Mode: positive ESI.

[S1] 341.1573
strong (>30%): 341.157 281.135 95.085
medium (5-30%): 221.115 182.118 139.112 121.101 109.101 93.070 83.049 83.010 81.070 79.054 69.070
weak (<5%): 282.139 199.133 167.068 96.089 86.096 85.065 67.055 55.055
Ion C15H26NaO7+, likely [M+Na]+ of C15H26O7; structure open. RT 234 s.
Peak formulas, by exact mass: m/z 67.055 C5H7+; m/z 69.070 C5H9+; m/z 79.054 C6H7+; m/z 81.070 C6H9+; m/z 83.010 C2H4NaO2+; m/z 83.049 C5H7O+; m/z 93.070 C7H9+; m/z 95.085 C7H11+; m/z 109.101 C8H13+; m/z 121.101 C9H13+; m/z 139.112 C9H15O+; m/z 167.068 C7H12NaO3+; m/z 199.133 C11H19O3+; m/z 221.115 C11H18NaO3+; m/z 281.135 C13H22NaO5+ (C2H4O2 lost); m/z 341.157 C15H26NaO7+ (precursor)

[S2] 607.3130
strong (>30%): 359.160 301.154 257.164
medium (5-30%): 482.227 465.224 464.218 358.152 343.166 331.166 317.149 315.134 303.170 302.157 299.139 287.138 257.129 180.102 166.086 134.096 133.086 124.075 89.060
Ion C33H43N4O7+, likely [M+H]+ of C33H42N4O7; structure open. Likely class: Tetrapyrroles and derivatives. RT 232 s.
Peak formulas, by exact mass: m/z 124.075 C7H10NO+; m/z 134.096 C9H12N+; m/z 166.086 C9H12NO2+; m/z 180.102 C10H14NO2+; m/z 257.129 C15H17N2O2+; m/z 257.164 C16H21N2O+; m/z 287.138 C16H19N2O3+; m/z 299.139 C17H19N2O3+; m/z 301.154 C17H21N2O3+; m/z 303.170 C17H23N2O3+; m/z 315.134 C17H19N2O4+; m/z 317.149 C17H21N2O4+; m/z 331.166 C18H23N2O4+; m/z 343.166 C19H23N2O4+; m/z 359.160 C19H23N2O5+; m/z 464.218 C26H30N3O5+; m/z 465.224 C26H31N3O5+•; m/z 482.227 C26H32N3O6+

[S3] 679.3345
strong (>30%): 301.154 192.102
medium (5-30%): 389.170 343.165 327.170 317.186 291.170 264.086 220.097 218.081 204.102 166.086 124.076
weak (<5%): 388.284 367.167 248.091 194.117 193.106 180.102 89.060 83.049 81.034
Unassigned. RT 249 s.

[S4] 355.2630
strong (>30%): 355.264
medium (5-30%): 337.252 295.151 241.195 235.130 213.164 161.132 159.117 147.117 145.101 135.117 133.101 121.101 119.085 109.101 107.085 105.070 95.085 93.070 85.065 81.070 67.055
Composition C24H35O2+; not identified further. RT 257 s.
Peak formulas, by exact mass: m/z 67.055 C5H7+; m/z 81.070 C6H9+; m/z 85.065 C5H9O+; m/z 93.070 C7H9+; m/z 95.085 C7H11+; m/z 105.070 C8H9+; m/z 107.085 C8H11+; m/z 109.101 C8H13+; m/z 119.085 C9H11+; m/z 121.101 C9H13+; m/z 135.117 C10H15+; m/z 145.101 C11H13+; m/z 147.117 C11H15+; m/z 159.117 C12H15+; m/z 161.132 C12H17+; m/z 213.164 C16H21+; m/z 241.195 C18H25+; m/z 337.252 C24H33O+ (H2O lost); m/z 355.264 C24H35O2+ (precursor)
Chance of each structure for C24H38O4 [M+H-2H2O]+: Apocholic acid, CC(CCC(=O)O)C1CCC2=C3CCC4CC(O)CCC4(C)C3CC(O)C21C (0.33); CC(CCC(=O)O)C1CCC2C3C(O)CC4CCC=CC4(C)C3CC(O)C12C (0.11); not listed (0.56)

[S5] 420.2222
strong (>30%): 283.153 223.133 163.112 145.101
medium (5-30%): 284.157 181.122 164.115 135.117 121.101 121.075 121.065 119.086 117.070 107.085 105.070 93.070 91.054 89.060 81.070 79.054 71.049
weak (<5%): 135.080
Ion C19H34NO9+, likely [M+NH4]+ of C19H30O9; structure open. RT 256 s.
Peak formulas, by exact mass: m/z 71.049 C4H7O+; m/z 79.054 C6H7+; m/z 81.070 C6H9+; m/z 89.060 C4H9O2+; m/z 91.054 C7H7+; m/z 93.070 C7H9+; m/z 105.070 C8H9+; m/z 107.085 C8H11+; m/z 117.070 C9H9+; m/z 119.086 C9H11+; m/z 121.065 C8H9O+; m/z 121.101 C9H13+; m/z 135.080 C9H11O+; m/z 135.117 C10H15+; m/z 145.101 C11H13+; m/z 163.112 C11H15O+; m/z 181.122 C11H17O2+; m/z 223.133 C13H19O3+; m/z 283.153 C15H23O5+
Chance of each structure for C19H30O9 [M+NH4]+: CC(=O)OCC(OC(C)=O)C(OC(C)=O)C1OC(C)(C)CC(OC(C)=O)C1C (0.07); CCC(OC(C)=O)C(C)C1OC(OC(C)=O)(C(=O)OC)CC(OC(C)=O)C1C (0.03); not listed (0.90)

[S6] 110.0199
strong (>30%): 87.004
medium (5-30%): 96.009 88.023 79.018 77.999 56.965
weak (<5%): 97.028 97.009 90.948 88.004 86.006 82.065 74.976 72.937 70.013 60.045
Not annotated. RT 243 s.

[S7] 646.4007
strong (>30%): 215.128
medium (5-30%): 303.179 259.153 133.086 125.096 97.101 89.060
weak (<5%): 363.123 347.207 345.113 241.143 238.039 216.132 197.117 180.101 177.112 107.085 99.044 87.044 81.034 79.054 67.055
Ion C29H60NO14+, likely [M+NH4]+ of C29H56O14; structure open. RT 247 s.
Peak formulas, by exact mass: m/z 89.060 C4H9O2+; m/z 97.101 C7H13+; m/z 125.096 C8H13O+; m/z 215.128 C11H19O4+; m/z 259.153 C13H23O5+; m/z 303.179 C15H27O6+; m/z 347.207 C17H31O7+
Chance of each structure for C29H56O14 [M+NH4]+: O=C(O)CCCCCCCC(=O)OCCOCCOCCOCCOCCOCCOCCOCCOCCOCCO (in silico) (0.16); not listed (0.84)

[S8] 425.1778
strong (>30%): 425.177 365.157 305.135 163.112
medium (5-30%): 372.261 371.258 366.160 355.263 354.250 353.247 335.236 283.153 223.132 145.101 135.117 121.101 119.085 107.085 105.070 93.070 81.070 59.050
Ion C19H30NaO9+, likely [M+Na]+ of C19H30O9; structure open. RT 255 s.
Peak formulas, by exact mass: m/z 59.050 C3H7O+; m/z 81.070 C6H9+; m/z 93.070 C7H9+; m/z 105.070 C8H9+; m/z 107.085 C8H11+; m/z 119.085 C9H11+; m/z 121.101 C9H13+; m/z 135.117 C10H15+; m/z 145.101 C11H13+; m/z 163.112 C11H15O+; m/z 223.132 C13H19O3+; m/z 305.135 C15H22NaO5+; m/z 365.157 C17H26NaO7+ (C2H4O2 lost); m/z 425.177 C19H30NaO9+ (precursor)
Chance of each structure for C19H30O9 [M+Na]+: CCC(OC(C)=O)C(C)C1OC(OC(C)=O)(C(=O)OC)CC(OC(C)=O)C1C (0.07); CC(=O)OCC(OC(C)=O)C(OC(C)=O)C1OC(C)(C)CC(OC(C)=O)C1C (0.05); CCC(OC(C)=O)C(OC(C)=O)C1OC(C)(C(=O)OC)CC(OC(C)=O)C1C (0.04); CCC(OC(C)=O)C(OC(C)=O)C1OC(OC(C)=O)(C(=O)OC)CC(C)C1C (0.04); not listed (0.80)

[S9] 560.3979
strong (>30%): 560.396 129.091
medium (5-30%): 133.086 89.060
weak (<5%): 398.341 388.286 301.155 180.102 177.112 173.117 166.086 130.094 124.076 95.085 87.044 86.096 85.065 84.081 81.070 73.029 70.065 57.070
Unknown. RT 246 s.

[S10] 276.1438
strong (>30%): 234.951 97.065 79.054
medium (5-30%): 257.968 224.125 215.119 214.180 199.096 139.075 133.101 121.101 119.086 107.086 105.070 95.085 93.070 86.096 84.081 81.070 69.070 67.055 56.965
Ion C12H22NO6+, likely [M+NH4]+ of C12H18O6; structure open. Likely class: Carboxylic acids and derivatives. RT 235 s.
Peak formulas, by exact mass: m/z 67.055 C5H7+; m/z 69.070 C5H9+; m/z 79.054 C6H7+; m/z 81.070 C6H9+; m/z 93.070 C7H9+; m/z 95.085 C7H11+; m/z 97.065 C6H9O+; m/z 105.070 C8H9+; m/z 107.086 C8H11+; m/z 119.086 C9H11+; m/z 121.101 C9H13+; m/z 139.075 C8H11O2+; m/z 199.096 C10H15O4+ (C2H7NO2 lost)
Chance of each structure for C12H18O6 [M+NH4]+: (3,4-diacetyloxycyclohexyl) acetate, CC(=O)OC1CCC(OC(C)=O)C(OC(C)=O)C1 (0.06); (2,3-diacetyloxycyclohexyl) acetate, CC(=O)OC1CCCC(OC(C)=O)C1OC(C)=O (0.05); [(2R,3S)-2,3-diacetyloxyhex-5-enyl] acetate, C=CCC(OC(C)=O)C(COC(C)=O)OC(C)=O (0.04); 2,2-bis(acetyloxymethyl)but-3-enyl acetate, C=CC(COC(C)=O)(COC(C)=O)COC(C)=O (0.03); 2,3-bis(acetyloxymethyl)but-3-enyl acetate, C=C(COC(C)=O)C(COC(C)=O)COC(C)=O (0.03); not listed (0.79)

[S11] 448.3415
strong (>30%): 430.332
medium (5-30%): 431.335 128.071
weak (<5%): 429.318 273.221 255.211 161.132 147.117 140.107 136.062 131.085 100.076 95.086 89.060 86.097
Composition C27H46NO4+; not identified further. Likely class: Steroids and steroid derivatives. RT 247 s.
Peak formulas, by exact mass: m/z 128.071 C6H10NO2+; m/z 430.332 C27H44NO3+ (H2O lost)

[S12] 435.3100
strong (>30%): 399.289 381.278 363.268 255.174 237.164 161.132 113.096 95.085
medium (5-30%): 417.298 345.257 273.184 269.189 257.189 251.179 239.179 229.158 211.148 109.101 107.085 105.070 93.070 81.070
Composition C26H43O5+; not identified further. Likely class: Steroids and steroid derivatives. RT 252 s.
Peak formulas, by exact mass: m/z 81.070 C6H9+; m/z 93.070 C7H9+; m/z 95.085 C7H11+; m/z 105.070 C8H9+; m/z 107.085 C8H11+; m/z 109.101 C8H13+; m/z 113.096 C7H13O+; m/z 161.132 C12H17+; m/z 211.148 C16H19+; m/z 229.158 C16H21O+; m/z 237.164 C18H21+; m/z 239.179 C18H23+; m/z 257.189 C18H25O+; m/z 273.184 C18H25O2+; m/z 345.257 C26H33+ (H10O5 lost); m/z 363.268 C26H35O+ (H8O4 lost); m/z 381.278 C26H37O2+ (3 H2O lost); m/z 399.289 C26H39O3+ (2 H2O lost); m/z 417.298 C26H41O4+ (H2O lost)

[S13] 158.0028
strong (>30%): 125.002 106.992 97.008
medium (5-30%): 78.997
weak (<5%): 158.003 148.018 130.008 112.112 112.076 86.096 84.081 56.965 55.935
Unassigned. RT 236 s.

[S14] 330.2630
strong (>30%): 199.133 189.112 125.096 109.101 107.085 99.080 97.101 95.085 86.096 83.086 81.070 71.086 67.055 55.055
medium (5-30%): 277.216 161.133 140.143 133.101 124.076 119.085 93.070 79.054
Composition C18H36NO4+; not identified further. RT 237 s.
Peak formulas, by exact mass: m/z 55.055 C4H7+; m/z 67.055 C5H7+; m/z 71.086 C5H11+; m/z 79.054 C6H7+; m/z 81.070 C6H9+; m/z 83.086 C6H11+; m/z 86.096 C5H12N+; m/z 93.070 C7H9+; m/z 95.085 C7H11+; m/z 97.101 C7H13+; m/z 99.080 C6H11O+; m/z 107.085 C8H11+; m/z 109.101 C8H13+; m/z 119.085 C9H11+; m/z 124.076 C7H10NO+; m/z 125.096 C8H13O+; m/z 140.143 C9H18N+; m/z 161.133 C12H17+; m/z 189.112 C9H17O4+; m/z 199.133 C11H19O3+; m/z 277.216 C18H29O2+ (2 H2O + NH3 lost)

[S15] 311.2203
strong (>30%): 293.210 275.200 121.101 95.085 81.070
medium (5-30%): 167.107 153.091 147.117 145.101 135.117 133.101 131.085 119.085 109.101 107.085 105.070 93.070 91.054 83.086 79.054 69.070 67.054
Composition C18H31O4+; not identified further. Likely class: Fatty Acyls. RT 256 s.
Peak formulas, by exact mass: m/z 67.054 C5H7+; m/z 69.070 C5H9+; m/z 79.054 C6H7+; m/z 81.070 C6H9+; m/z 83.086 C6H11+; m/z 91.054 C7H7+; m/z 93.070 C7H9+; m/z 95.085 C7H11+; m/z 105.070 C8H9+; m/z 107.085 C8H11+; m/z 109.101 C8H13+; m/z 119.085 C9H11+; m/z 121.101 C9H13+; m/z 131.085 C10H11+; m/z 135.117 C10H15+; m/z 145.101 C11H13+; m/z 147.117 C11H15+; m/z 153.091 C9H13O2+; m/z 167.107 C10H15O2+; m/z 275.200 C18H27O2+ (2 H2O lost); m/z 293.210 C18H29O3+ (H2O lost)

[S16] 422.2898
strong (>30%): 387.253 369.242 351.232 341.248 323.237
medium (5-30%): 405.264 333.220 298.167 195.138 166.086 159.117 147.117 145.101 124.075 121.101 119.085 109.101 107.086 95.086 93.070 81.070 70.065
Composition C24H40NO5+; not identified further. Likely class: Steroids and steroid derivatives. RT 250 s.
Peak formulas, by exact mass: m/z 81.070 C6H9+; m/z 93.070 C7H9+; m/z 95.086 C7H11+; m/z 107.086 C8H11+; m/z 109.101 C8H13+; m/z 119.085 C9H11+; m/z 121.101 C9H13+; m/z 145.101 C11H13+; m/z 147.117 C11H15+; m/z 159.117 C12H15+; m/z 166.086 C9H12NO2+; m/z 195.138 C12H19O2+; m/z 323.237 C23H31O+ (CH9NO4 lost); m/z 333.220 C24H29O+ (H11NO4 lost); m/z 341.248 C23H33O2+ (CH7NO3 lost); m/z 351.232 C24H31O2+ (H9NO3 lost); m/z 369.242 C24H33O3+ (2 H2O + NH3 lost); m/z 387.253 C24H35O4+ (H2O + NH3 lost); m/z 405.264 C24H37O5+ (NH3 lost)

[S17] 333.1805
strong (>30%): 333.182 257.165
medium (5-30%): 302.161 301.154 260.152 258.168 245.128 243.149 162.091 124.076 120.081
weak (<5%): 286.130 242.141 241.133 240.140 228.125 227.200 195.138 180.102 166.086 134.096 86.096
Ion C18H25N2O4+, likely [M+H]+ of C18H24N2O4; structure open. RT 233 s.
Peak formulas, by exact mass: m/z 120.081 C8H10N+; m/z 124.076 C7H10NO+; m/z 162.091 C10H12NO+; m/z 243.149 C15H19N2O+ (C3H6O3 lost); m/z 245.128 C14H17N2O2+ (C4H8O2 lost); m/z 257.165 C16H21N2O+ (C2H4O3 lost); m/z 301.154 C17H21N2O3+ (CH4O lost); m/z 302.161 C17H22N2O3+•; m/z 333.182 C18H25N2O4+ (precursor)

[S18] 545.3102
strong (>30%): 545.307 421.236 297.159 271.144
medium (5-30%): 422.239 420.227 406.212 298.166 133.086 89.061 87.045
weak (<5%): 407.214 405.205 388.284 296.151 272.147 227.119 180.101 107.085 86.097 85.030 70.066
Unassigned. RT 258 s.

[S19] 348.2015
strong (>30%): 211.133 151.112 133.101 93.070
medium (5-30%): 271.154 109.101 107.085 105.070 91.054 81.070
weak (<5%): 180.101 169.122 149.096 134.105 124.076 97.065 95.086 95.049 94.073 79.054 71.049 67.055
Ion C16H30NO7+, likely [M+NH4]+ of C16H26O7; structure open. RT 248 s.
Peak formulas, by exact mass: m/z 79.054 C6H7+; m/z 81.070 C6H9+; m/z 91.054 C7H7+; m/z 93.070 C7H9+; m/z 105.070 C8H9+; m/z 107.085 C8H11+; m/z 109.101 C8H13+; m/z 151.112 C10H15O+; m/z 211.133 C12H19O3+; m/z 271.154 C14H23O5+ (C2H7NO2 lost)

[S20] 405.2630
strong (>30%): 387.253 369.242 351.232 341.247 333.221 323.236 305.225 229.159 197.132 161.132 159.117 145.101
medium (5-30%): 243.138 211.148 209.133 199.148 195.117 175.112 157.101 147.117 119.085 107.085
C24H36O5, [M+H]+: 3a-7,12-diketo-cholanic-acid or an isomer (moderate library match). CC(CCC(=O)O)C1CCC2C3C(=O)CC4CC(O)CCC4(C)C3CC(=O)C12C. Class: Lipids and lipid-like molecules > Steroids and steroid derivatives. May be an in-source fragment of S16. RT 249 s.
Peak formulas, by exact mass: m/z 107.085 C8H11+; m/z 119.085 C9H11+; m/z 145.101 C11H13+; m/z 147.117 C11H15+; m/z 157.101 C12H13+; m/z 159.117 C12H15+; m/z 161.132 C12H17+; m/z 195.117 C15H15+; m/z 197.132 C15H17+; m/z 199.148 C15H19+; m/z 209.133 C16H17+; m/z 211.148 C16H19+; m/z 229.159 C16H21O+; m/z 243.138 C16H19O2+; m/z 305.225 C23H29+; m/z 323.236 C23H31O+ (CH6O4 lost); m/z 341.247 C23H33O2+ (CH2O2 + H2O lost); m/z 351.232 C24H31O2+ (3 H2O lost); m/z 369.242 C24H33O3+ (2 H2O lost); m/z 387.253 C24H35O4+ (H2O lost)

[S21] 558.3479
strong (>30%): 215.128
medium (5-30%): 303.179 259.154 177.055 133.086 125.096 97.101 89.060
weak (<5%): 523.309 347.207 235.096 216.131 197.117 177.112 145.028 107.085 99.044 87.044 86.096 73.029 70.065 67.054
Ion C25H52NO12+, likely [M+NH4]+ of C25H48O12; structure open. RT 241 s.
Peak formulas, by exact mass: m/z 89.060 C4H9O2+; m/z 97.101 C7H13+; m/z 125.096 C8H13O+; m/z 177.055 C10H9O3+; m/z 215.128 C11H19O4+; m/z 259.154 C13H23O5+; m/z 303.179 C15H27O6+
Chance of each structure for C25H48O12 [M+NH4]+: O=C(O)CCCCCCCC(=O)OCCOCCOCCOCCOCCOCCOCCOCCO (in silico) (0.13); O=C(CCCCCCCC(=O)OCCOCCOCCOCCO)OCCOCCOCCOCCO (in silico) (0.09); not listed (0.78)

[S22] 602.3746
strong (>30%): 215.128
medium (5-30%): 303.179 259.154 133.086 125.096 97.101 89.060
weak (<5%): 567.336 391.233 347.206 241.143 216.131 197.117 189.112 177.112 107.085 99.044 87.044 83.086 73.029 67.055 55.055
Ion C27H56NO13+, likely [M+NH4]+ of C27H52O13; structure open. RT 244 s.
Peak formulas, by exact mass: m/z 89.060 C4H9O2+; m/z 97.101 C7H13+; m/z 125.096 C8H13O+; m/z 215.128 C11H19O4+; m/z 259.154 C13H23O5+; m/z 303.179 C15H27O6+
Chance of each structure for C27H52O13 [M+NH4]+: O=C(O)CCCCCCCC(=O)OCCOCCOCCOCCOCCOCCOCCOCCOCCO (in silico) (0.15); O=C(CCCCCCCC(=O)OCCOCCOCCOCCOCCO)OCCOCCOCCOCCO (in silico) (0.07); not listed (0.78)

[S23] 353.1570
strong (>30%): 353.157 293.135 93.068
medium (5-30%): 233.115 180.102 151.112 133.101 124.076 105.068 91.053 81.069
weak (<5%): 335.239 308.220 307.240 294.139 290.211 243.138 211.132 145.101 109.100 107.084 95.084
Ion C16H26NaO7+, likely [M+Na]+ of C16H26O7; structure open. Another ion of the same compound would help confirm this. RT 248 s.
Peak formulas, by exact mass: m/z 145.101 C11H13+; m/z 151.112 C10H15O+; m/z 211.132 C12H19O3+; m/z 233.115 C12H18NaO3+; m/z 293.135 C14H22NaO5+ (C2H4O2 lost); m/z 353.157 C16H26NaO7+ (precursor)

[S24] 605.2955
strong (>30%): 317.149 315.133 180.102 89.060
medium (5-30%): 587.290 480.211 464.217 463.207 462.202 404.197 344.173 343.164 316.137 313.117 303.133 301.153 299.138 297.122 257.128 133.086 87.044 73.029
Ion C33H41N4O7+, likely [M+H]+ of C33H40N4O7; structure open. Likely class: Tetrapyrroles and derivatives. RT 238 s.
Peak formulas, by exact mass: m/z 73.029 C3H5O2+; m/z 87.044 C4H7O2+; m/z 180.102 C10H14NO2+; m/z 257.128 C15H17N2O2+; m/z 297.122 C17H17N2O3+; m/z 299.138 C17H19N2O3+; m/z 301.153 C17H21N2O3+; m/z 303.133 C16H19N2O4+; m/z 313.117 C17H17N2O4+; m/z 315.133 C17H19N2O4+; m/z 317.149 C17H21N2O4+; m/z 343.164 C19H23N2O4+; m/z 404.197 C24H26N3O3+; m/z 462.202 C26H28N3O5+; m/z 464.217 C26H30N3O5+; m/z 480.211 C26H30N3O6+

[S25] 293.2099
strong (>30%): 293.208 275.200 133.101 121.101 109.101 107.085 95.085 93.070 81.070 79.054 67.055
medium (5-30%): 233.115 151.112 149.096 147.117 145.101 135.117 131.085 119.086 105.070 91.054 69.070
Not annotated. RT 256 s.

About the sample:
Source: Homo sapiens
Acquired on: Q Exactive
Study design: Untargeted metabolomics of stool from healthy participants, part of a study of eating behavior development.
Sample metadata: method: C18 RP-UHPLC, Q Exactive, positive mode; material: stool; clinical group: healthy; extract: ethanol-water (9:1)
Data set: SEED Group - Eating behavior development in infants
